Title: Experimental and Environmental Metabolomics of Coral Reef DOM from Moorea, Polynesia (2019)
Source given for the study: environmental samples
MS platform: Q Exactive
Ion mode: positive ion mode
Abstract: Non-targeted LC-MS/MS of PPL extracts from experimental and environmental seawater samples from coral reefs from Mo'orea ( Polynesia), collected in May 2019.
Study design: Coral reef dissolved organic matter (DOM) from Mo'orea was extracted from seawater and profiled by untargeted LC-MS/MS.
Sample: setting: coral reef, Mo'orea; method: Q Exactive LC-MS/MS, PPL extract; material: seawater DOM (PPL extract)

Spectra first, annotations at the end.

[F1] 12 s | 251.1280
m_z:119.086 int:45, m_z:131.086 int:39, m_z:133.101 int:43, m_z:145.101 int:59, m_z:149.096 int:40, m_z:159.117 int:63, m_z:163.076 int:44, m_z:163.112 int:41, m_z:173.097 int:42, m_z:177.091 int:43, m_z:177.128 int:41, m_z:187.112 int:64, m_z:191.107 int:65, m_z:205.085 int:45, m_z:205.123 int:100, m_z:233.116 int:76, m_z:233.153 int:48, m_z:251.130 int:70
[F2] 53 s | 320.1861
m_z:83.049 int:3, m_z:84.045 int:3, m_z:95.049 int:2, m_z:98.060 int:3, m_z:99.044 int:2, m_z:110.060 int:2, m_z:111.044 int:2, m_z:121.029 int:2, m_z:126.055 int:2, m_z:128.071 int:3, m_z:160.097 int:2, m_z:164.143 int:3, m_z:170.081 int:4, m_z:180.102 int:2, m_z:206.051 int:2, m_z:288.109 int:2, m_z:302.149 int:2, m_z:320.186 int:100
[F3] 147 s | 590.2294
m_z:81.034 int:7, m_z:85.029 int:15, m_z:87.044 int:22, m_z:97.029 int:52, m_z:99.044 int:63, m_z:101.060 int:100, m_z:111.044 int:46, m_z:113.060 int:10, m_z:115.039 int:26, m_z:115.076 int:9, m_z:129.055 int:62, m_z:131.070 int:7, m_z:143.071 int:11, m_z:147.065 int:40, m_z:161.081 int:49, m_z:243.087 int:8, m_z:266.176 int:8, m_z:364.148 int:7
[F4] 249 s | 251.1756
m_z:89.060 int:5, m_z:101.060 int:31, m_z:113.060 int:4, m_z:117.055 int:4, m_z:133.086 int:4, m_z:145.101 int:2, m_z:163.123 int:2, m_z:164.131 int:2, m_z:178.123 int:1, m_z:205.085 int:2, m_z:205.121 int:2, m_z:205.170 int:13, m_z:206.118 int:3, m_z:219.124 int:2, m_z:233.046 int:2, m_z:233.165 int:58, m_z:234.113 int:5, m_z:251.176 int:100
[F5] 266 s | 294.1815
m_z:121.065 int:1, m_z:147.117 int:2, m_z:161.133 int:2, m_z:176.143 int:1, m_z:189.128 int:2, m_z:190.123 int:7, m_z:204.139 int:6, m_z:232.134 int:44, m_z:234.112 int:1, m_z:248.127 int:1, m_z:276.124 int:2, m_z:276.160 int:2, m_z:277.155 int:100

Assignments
F1 (251.1280): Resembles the [M+H-2H2O]+ spectrum of Dihydroartemisinin (CC1CCC2C(C)C(O)OC3OC4(C)CCC1C32OO4, m/z 249.1485); the precursor differs by +O -CH2. 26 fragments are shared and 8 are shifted. That gives C14H19O4+. The scaffold is a hypothesis.
Assigned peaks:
  119.086 C9H11+
  131.086 C10H11+
  133.101 C10H13+
  145.101 C11H13+
  149.096 C10H13O+
  163.076 C10H11O2+
  163.112 C11H15O+
  173.097 C12H13O+
  177.091 C11H13O2+
  177.128 C12H17O+
  187.112 C13H15O+
  191.107 C12H15O2+
  205.123 C13H17O2+
  233.116 C14H17O3+
  251.130 precursor
F2 (320.1861): Composition C18H26NO4+; not identified further. (p = 0.99).
Assigned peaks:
  83.049 C5H7O+
  84.045 C4H6NO+
  95.049 C6H7O+
  98.060 C5H8NO+
  99.044 C5H7O2+
  110.060 C6H8NO+
  111.044 C6H7O2+
  121.029 C7H5O2+
  126.055 C6H8NO2+
  128.071 C6H10NO2+
  160.097 C7H14NO3+
  164.143 C11H18N+
  170.081 C8H12NO3+
  180.102 C10H14NO2+
  320.186 precursor
F3 (590.2294): Best ion formula, uncertain: C22H40NO17+.
Assigned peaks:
  81.034 C5H5O+
  85.029 C4H5O2+
  87.044 C4H7O2+
  97.029 C5H5O2+
  99.044 C5H7O2+
  101.060 C5H9O2+
  111.044 C6H7O2+
  113.060 C6H9O2+
  115.039 C5H7O3+
  115.076 C6H11O2+
  129.055 C6H9O3+
  131.070 C6H11O3+
  143.071 C7H11O3+
  147.065 C6H11O4+
  161.081 C7H13O4+
  243.087 C11H15O6+
  266.176 C15H24NO3+
F4 (251.1756): Likely formula C14H22N2O2 ([M+H]+, ion C14H23N2O2+).
Assigned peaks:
  101.060 C5H9O2+
  113.060 C6H9O2+
  205.170 C13H21N2+
  206.118 C12H16NO2+
  233.165 C14H21N2O+
  251.176 precursor
F5 (294.1815): Composition C15H24N3O3+; not identified further.
Assigned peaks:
  190.123 C12H16NO+
  204.139 C13H18NO+
  232.134 C14H18NO2+
  277.155 C15H21N2O3+
